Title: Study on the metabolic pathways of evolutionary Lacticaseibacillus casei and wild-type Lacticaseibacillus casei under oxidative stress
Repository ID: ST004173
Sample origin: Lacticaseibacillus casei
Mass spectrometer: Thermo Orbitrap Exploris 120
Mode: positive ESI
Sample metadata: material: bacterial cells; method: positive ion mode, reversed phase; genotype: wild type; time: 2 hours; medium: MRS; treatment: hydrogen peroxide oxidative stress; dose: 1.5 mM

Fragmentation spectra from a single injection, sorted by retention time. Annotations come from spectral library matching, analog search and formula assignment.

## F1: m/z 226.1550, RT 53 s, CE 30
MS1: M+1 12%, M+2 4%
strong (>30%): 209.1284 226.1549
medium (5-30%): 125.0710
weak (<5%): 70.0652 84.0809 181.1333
Ion C11H20N3O2+, likely [M+H]+ of C11H19N3O2; structure open.
Structure candidates for C11H19N3O2 [M+H]+, most likely first: NCCCCC1NC(=O)C2CCCN2C1=O: 0.40; something else: 0.60
Fragment ions: 125.0710: C6H9N2O+; 209.1284: C11H17N2O2+; 226.1549: precursor

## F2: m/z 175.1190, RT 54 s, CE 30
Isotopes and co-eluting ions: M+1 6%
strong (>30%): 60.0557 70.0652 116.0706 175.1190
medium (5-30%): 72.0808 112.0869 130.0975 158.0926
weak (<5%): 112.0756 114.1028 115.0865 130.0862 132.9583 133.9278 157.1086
C6H14N4O2, seen as [M+H]+. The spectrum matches Arginine, N=C(N)NCCCC(N)C(=O)O (MSI level 2).
Fragment ions: 70.0652: C4H8N+; 72.0808: C4H10N+; 112.0869: C5H10N3+; 114.1028: C5H12N3+; 115.0865: C5H11N2O+; 116.0706: C5H10NO2+ (piece *CCCC(N)C(=O)O); 130.0975: C5H12N3O+; 157.1086: C6H13N4O+; 158.0926: C6H12N3O2+; 175.1190: precursor

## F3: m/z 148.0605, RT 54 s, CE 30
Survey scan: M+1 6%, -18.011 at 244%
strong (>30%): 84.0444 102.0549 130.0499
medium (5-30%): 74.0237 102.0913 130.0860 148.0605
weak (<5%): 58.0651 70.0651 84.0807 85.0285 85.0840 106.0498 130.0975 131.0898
C5H9NO4, seen as [M+H]+. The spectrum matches glutamic acid, NC(CCC(=O)O)C(=O)O (MSI level 2).
Fragment ions: 84.0444: C4H6NO+; 85.0285: C4H5O2+; 102.0549: C4H8NO2+; 130.0499: C5H8NO3+; 148.0605: precursor

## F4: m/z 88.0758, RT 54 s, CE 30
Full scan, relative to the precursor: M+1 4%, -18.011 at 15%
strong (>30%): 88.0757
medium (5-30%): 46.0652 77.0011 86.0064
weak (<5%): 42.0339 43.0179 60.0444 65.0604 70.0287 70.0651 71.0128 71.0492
The ion is C4H10NO+. Possibly formed in the source.
Fragment ions: 42.0339: C2H4N+; 43.0179: C2H3O+; 46.0652: C2H8N+; 60.0444: C2H6NO+; 70.0651: C4H8N+; 71.0492: C4H7O+; 88.0757: precursor

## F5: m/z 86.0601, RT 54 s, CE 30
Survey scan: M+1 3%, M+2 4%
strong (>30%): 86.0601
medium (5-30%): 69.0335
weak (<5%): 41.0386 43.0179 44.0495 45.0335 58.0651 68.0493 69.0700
The ion is C4H8NO+.
Fragment ions: 41.0386: C3H5+; 44.0495: C2H6N+; 58.0651: C3H8N+; 68.0493: C4H6N+; 69.0335: C4H5O+; 86.0601: precursor

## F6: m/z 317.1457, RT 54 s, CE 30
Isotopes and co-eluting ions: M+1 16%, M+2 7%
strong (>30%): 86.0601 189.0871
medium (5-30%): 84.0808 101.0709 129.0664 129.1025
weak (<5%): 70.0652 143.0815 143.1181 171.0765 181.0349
Ion C12H21N4O6+, likely [M+H]+ of C12H20N4O6; structure open.
Structure candidates for C12H20N4O6 [M+H]+, most likely first: CC(NC(=O)CN)C(=O)N1CC(O)CC1C(=O)NCC(=O)O (in silico): 0.16; something else: 0.84
Fragment ions: 84.0808: C5H10N+; 86.0601: C4H8NO+; 101.0709: C4H9N2O+; 129.0664: C5H9N2O2+; 129.1025: C6H13N2O+; 171.0765: C7H11N2O3+; 189.0871: C7H13N2O4+

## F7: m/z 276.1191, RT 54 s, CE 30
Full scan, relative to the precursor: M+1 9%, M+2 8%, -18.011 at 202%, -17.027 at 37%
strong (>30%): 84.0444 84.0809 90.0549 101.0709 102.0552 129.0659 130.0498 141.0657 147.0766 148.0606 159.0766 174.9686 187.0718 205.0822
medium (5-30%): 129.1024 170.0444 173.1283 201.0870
The ion is C10H18N3O6+.
Fragment ions: 84.0444: C4H6NO+; 84.0809: C5H10N+; 90.0549: C3H8NO2+; 101.0709: C4H9N2O+; 102.0552: C4H8NO2+; 129.0659: C5H9N2O2+; 129.1024: C6H13N2O+; 130.0498: C5H8NO3+; 141.0657: C6H9N2O2+; 147.0766: C5H11N2O3+; 148.0606: C5H10NO4+; 159.0766: C6H11N2O3+; 170.0444: C7H8NO4+; 173.1283: C8H17N2O2+; 187.0718: C7H11N2O4+; 201.0870: C8H13N2O4+; 205.0822: C7H13N2O5+

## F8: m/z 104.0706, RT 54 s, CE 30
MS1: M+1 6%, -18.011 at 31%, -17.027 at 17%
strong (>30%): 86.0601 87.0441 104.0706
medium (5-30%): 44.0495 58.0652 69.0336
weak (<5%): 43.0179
Level 2: gamma-Aminobutyric acid | C4H9NO2 | [M+H]+ | NCCCC(=O)O Could also be 3-aminoisobutanoic acid (CC(CN)C(=O)O).
Fragment ions: 58.0652: C3H8N+; 69.0336: C4H5O+; 86.0601: C4H8NO+; 87.0441: C4H7O2+; 104.0706: precursor

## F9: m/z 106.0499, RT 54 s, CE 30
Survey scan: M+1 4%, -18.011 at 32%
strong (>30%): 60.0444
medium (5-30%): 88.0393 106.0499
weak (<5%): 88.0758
C3H7NO3, seen as [M+H]+; assigned to SERINE, NC(CO)C(=O)O.
Structure candidates for C3H7NO3 [M+H]+, most likely first: SERINE, NC(CO)C(=O)O: 0.92; something else: 0.08
Fragment ions: 60.0444: C2H6NO+; 88.0393: C3H6NO2+; 106.0499: precursor

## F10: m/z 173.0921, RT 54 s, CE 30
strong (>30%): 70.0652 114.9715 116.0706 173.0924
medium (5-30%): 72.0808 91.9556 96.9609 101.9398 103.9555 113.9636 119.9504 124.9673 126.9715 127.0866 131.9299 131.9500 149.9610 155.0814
The ion is C7H13N2O3+. Possibly formed in the source.
Fragment ions: 70.0652: C4H8N+; 72.0808: C4H10N+; 116.0706: C5H10NO2+; 127.0866: C6H11N2O+; 155.0814: C7H11N2O2+; 173.0924: precursor

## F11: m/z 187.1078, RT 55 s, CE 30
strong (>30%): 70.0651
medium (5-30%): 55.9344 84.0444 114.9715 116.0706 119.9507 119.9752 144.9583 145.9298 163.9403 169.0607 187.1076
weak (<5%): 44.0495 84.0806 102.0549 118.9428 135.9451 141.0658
Ion C8H15N2O3+, likely [M+H]+ of C8H14N2O3; structure open.
Structure candidates for C8H14N2O3 [M+H]+, most likely first: Alanyl-proline, CC(N)C(=O)N1CCCC1C(=O)O: 0.19; H-pro-ala-oh, CC(NC(=O)C1CCCN1)C(=O)O: 0.06; something else: 0.75
Fragment ions: 44.0495: C2H6N+; 70.0651: C4H8N+; 84.0444: C4H6NO+; 84.0806: C5H10N+; 102.0549: C4H8NO2+; 116.0706: C5H10NO2+; 141.0658: C6H9N2O2+; 187.1076: precursor

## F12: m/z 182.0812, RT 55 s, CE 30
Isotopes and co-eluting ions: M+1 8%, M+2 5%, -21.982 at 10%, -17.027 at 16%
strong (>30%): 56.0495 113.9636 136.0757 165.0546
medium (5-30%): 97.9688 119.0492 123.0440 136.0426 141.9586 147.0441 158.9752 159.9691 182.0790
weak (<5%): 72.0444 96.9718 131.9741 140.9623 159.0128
The ion is C9H12NO3+. Possibly formed in the source.
Fragment ions: 56.0495: C3H6N+; 119.0492: C8H7O+; 123.0440: C7H7O2+; 136.0757: C8H10NO+; 147.0441: C9H7O2+; 165.0546: C9H9O3+; 182.0790: precursor
